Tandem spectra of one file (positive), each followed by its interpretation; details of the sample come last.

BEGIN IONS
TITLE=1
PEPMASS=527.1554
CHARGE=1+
527.156 999 C18H32NaO16+ precursor
493.996 13
469.145 13
468.143 20
467.136 88 C16H28NaO14+ (loss of C2H4O2)
408.124 15
407.132 9
395.025 12
388.127 10
365.105 137 C12H22NaO11+
347.096 59 C12H20NaO10+
347.088 22
305.085 17
200.930 11
185.038 10
138.055 51
137.066 10
136.063 20
END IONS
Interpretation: Composition C18H32NaO16+; not identified further. RT = 12.9 min Collision energy 15.

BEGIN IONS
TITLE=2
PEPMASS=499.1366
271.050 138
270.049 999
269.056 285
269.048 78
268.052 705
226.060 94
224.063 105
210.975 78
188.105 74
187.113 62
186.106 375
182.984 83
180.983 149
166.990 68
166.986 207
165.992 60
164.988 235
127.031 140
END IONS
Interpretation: No annotation. RT = 9.0 min Collision energy 15.

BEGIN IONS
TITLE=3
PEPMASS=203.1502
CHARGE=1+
187.086 148
176.128 89
176.122 310
172.109 324 C7H14N3O2+ (loss of CH5N)
164.119 125
158.127 392
143.157 130
143.062 91
138.053 176
134.092 318 C4H12N3O2+ (loss of C4H7N)
129.072 91
126.104 529 C6H12N3+ (loss of C2H7NO2)
118.036 91
116.070 999
115.088 370
110.060 368 C6H8NO+ (loss of C2H11N3O)
106.062 449
END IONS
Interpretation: Composition C8H19N4O2+; not identified further. RT = 14.7 min Collision energy 15.
Possible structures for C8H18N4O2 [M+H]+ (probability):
  Symmetric dimethylarginine, CN=C(NC)NCCCC(N)C(=O)O (0.29)
  other (0.71)

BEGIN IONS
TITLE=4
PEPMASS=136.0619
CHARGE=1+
136.062 336 C5H6N5+ precursor
121.038 66
119.036 999 C5H3N4+ (loss of NH3)
111.055 199
109.048 83
END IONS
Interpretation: Composition C5H6N5+; not identified further. RT = 10.3 min Collision energy 15.

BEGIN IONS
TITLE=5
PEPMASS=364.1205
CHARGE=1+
364.121 232 C12H23NNaO10+ precursor
335.090 24
307.085 39
306.088 101
305.084 999 C10H18NaO9+ (loss of C2H5NO)
245.064 85 C8H14NaO7+
244.078 122 C8H15NNaO6+
240.233 18
226.904 34
203.051 60 C6H12NaO6+
200.042 19
198.974 23
186.912 170
175.022 24
164.929 36
143.032 191 C4H8NaO4+
128.953 51
124.038 19
END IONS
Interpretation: Likely formula C12H23NO10 ([M+Na]+, ion C12H23NNaO10+). RT = 11.4 min Collision energy 15.

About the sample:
Instrument: Waters SYNAPT G2-S
